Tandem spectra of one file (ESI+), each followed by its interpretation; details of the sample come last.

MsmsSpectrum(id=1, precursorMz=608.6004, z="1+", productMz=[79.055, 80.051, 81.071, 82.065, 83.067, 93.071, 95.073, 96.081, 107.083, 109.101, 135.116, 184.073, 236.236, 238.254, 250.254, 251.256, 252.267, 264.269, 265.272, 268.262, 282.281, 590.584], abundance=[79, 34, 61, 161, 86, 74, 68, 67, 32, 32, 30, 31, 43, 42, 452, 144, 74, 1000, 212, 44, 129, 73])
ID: Lipid: Cer 39:1;O2 (C39H77NO3, [M+H]+). Sum composition; the individual chains are not resolved. It comes off at 428 s.

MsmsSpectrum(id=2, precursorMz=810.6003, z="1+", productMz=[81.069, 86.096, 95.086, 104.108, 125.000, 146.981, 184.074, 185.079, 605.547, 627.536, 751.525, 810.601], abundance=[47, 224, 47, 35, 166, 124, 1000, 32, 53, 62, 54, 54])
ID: Fragments: 627.536 C41H71O4+, 95.086 C7H11+, 86.096 C5H12N+. C46H85NO8P+; most likely C46H84NO8P as [M+H]+. No structure assigned. Class: Glycerophospholipids. (p = 0.92). It comes off at 516 s.

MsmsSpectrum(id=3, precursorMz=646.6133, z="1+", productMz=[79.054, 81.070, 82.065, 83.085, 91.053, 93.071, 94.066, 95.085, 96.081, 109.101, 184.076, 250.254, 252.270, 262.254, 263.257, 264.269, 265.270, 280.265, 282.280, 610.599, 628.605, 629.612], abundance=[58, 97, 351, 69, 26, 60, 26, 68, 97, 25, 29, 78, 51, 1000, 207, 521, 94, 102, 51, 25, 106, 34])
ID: Peaks explained: 628.605 C42H78NO2+, 264.269 C18H34N+, 262.254 C18H32N+, 82.065 C5H8N+. Fragments are those of a ceramide. Mass fits Cer 42:3;O2, C42H79NO3, as [M+H]+. It comes off at 422 s.

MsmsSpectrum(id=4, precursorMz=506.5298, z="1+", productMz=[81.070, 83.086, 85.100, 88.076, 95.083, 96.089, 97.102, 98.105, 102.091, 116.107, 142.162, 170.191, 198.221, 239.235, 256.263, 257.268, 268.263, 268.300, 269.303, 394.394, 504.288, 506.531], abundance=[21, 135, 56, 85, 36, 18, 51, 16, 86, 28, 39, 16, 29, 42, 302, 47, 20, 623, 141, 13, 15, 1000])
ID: Assigned ions: 268.300 C18H38N+, 83.086 C6H11+. Ion formula C34H68NO+; adduct and structure open. Class: Fatty Acyls. (p = 1.00). It comes off at 429 s.

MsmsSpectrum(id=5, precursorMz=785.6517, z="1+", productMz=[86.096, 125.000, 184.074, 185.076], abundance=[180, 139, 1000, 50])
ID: [M+H]+ of SM 40:2;O2, C45H89N2O6P (rule-based lipid annotation). It comes off at 526 s.

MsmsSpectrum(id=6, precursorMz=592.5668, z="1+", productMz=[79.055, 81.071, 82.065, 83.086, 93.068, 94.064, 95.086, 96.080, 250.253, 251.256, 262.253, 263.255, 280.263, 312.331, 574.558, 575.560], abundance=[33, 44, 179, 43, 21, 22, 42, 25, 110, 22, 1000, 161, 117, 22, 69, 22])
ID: Peaks explained: 262.253 C18H32N+, 82.065 C5H8N+. C38H74NO3+; most likely C38H73NO3 as [M+H]+. No structure assigned. Class: Fatty Acyls. (p = 0.99). It comes off at 393 s.

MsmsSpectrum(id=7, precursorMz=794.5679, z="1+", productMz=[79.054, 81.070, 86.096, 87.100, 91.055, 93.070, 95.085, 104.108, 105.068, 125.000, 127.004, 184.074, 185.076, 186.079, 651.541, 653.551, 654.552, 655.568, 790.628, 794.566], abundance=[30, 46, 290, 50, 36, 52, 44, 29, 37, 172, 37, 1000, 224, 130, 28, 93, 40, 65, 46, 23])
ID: Main product ions: 655.568 C43H75O4+, 95.085 C7H11+, 93.070 C7H9+, 86.096 C5H12N+, 81.070 C6H9+. Ion formula C45H81NO8P+; adduct and structure open. Class: Glycerophospholipids. (p = 0.99). It comes off at 432 s.

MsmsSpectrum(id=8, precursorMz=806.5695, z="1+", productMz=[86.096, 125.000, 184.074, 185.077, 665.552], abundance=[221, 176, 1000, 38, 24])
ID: PC 38:6, C46H80NO8P, [M+H]+; phosphatidylcholine by its class-specific fragments. It comes off at 380 s.

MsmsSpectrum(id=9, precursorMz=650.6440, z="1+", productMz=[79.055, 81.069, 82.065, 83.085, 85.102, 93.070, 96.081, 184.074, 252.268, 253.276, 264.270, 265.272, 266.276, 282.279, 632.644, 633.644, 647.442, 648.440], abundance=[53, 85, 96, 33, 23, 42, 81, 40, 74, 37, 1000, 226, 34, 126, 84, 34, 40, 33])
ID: Peaks explained: 282.279 C18H36NO+, 264.270 C18H34N+. Level 3: Cer 18:1;O2/24:0 | C42H83NO3 | [M+H]+. Double-bond positions are not determined. It comes off at 472 s.

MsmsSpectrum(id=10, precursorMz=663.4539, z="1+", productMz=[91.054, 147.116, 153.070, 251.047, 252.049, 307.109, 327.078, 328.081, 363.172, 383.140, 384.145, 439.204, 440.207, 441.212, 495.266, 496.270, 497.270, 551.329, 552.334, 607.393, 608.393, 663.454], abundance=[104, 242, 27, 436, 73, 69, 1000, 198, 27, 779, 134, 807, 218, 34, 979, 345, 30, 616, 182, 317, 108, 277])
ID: Peaks explained: 495.266 C30H40O4P+, 327.078 C18H16O4P+. Level 3: C42H63O4P | [M+H]+ | Tris(2,4-di-tert-butylphenyl)phosphate or isomer | CC(C)(C)c1ccc(OP(=O)(Oc2ccc(C(C)(C)C)cc2C(C)(C)C)Oc2ccc(C(C)(C)C)cc2C(C)(C)C)c(C(C)(C)C)c1. Belongs to Organic acids and derivatives / Organic phosphoric acids and derivatives. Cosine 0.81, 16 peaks. It comes off at 430 s.

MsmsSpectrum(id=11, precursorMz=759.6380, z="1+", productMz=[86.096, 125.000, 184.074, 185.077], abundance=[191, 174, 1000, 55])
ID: Level 3: SM 38:1;O2 | C43H87N2O6P | [M+H]+. It comes off at 526 s.

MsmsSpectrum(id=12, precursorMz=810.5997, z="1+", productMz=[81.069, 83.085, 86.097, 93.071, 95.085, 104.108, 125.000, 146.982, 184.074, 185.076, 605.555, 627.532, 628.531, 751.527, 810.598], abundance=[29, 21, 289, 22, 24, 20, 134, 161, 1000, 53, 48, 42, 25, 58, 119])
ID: Peaks explained: 751.527 C43H76O8P+, 86.097 C5H12N+. C46H85NO8P+; most likely C46H84NO8P as [M+H]+. No structure assigned. Class: Glycerophospholipids. (p = 0.92). It comes off at 436 s.

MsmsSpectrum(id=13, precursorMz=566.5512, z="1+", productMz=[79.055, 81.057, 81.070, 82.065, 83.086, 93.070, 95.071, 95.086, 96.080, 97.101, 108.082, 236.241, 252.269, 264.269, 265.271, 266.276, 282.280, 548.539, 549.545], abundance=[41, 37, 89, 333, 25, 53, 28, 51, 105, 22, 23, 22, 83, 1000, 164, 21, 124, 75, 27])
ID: Fragments are those of a ceramide. Mass fits Cer 18:1;O2/18:0, C36H71NO3, as [M+H]+. It comes off at 389 s.

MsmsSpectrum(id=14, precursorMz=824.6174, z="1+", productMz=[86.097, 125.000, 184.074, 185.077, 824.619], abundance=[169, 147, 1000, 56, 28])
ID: Ion formula C47H87NO8P+; adduct and structure open. Class: Glycerophospholipids. (p = 0.99). It comes off at 387 s.

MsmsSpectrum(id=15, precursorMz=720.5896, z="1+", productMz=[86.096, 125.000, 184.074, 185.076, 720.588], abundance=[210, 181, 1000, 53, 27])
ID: [M+H]+ of PC O-32:0, C40H82NO7P (rule-based lipid annotation). It comes off at 389 s.

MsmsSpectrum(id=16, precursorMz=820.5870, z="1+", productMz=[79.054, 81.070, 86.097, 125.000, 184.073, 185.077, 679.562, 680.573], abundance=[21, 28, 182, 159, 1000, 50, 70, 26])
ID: Ion formula C47H83NO8P+; adduct and structure open. Class: Glycerophospholipids. (p = 0.99). It comes off at 399 s.

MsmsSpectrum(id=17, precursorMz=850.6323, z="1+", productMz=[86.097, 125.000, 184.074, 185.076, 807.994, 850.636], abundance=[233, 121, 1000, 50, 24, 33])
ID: Ion formula C49H89NO8P+; adduct and structure open. Class: Glycerophospholipids. (p = 0.98). It comes off at 416 s.

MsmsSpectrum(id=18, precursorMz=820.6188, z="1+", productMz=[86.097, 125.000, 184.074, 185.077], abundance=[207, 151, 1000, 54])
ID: Level 3: PC O-40:6 | C48H86NO7P | [M+H]+. It comes off at 382 s.

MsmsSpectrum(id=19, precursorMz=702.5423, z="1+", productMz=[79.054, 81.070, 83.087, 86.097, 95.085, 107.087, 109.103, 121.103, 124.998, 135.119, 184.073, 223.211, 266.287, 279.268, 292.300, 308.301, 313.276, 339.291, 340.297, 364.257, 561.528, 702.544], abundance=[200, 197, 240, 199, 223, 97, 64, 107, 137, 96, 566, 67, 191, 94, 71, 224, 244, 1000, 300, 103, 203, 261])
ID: Main product ions: 339.291 C21H39O3+, 95.085 C7H11+. Ion formula C39H77NO7P+; adduct and structure open. Class: Glycerophospholipids. (p = 1.00). It comes off at 394 s.

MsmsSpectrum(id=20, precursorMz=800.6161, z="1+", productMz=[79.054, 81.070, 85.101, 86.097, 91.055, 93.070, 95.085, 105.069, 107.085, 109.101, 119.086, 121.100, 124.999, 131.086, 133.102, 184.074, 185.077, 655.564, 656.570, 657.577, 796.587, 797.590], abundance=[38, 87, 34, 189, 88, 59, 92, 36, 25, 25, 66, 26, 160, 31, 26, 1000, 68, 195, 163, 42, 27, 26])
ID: Fragments: 655.564 C43H75O4+, 95.085 C7H11+, 86.097 C5H12N+. Ion formula C45H87NO8P+; adduct and structure open. Class: Glycerophospholipids. (p = 0.98). It comes off at 404 s.

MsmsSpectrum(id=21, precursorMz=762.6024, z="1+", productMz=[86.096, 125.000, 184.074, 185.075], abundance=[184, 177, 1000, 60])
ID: Fragments are those of a phosphatidylcholine. Mass fits PC 34:0, C42H84NO8P, as [M+H]+. Sum composition; the individual chains are not resolved. It comes off at 463 s.

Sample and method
Acquired on: maXis
Preparation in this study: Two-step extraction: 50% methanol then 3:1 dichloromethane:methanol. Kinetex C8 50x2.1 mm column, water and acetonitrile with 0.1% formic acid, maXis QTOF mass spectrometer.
Run type: pooled QC
Project: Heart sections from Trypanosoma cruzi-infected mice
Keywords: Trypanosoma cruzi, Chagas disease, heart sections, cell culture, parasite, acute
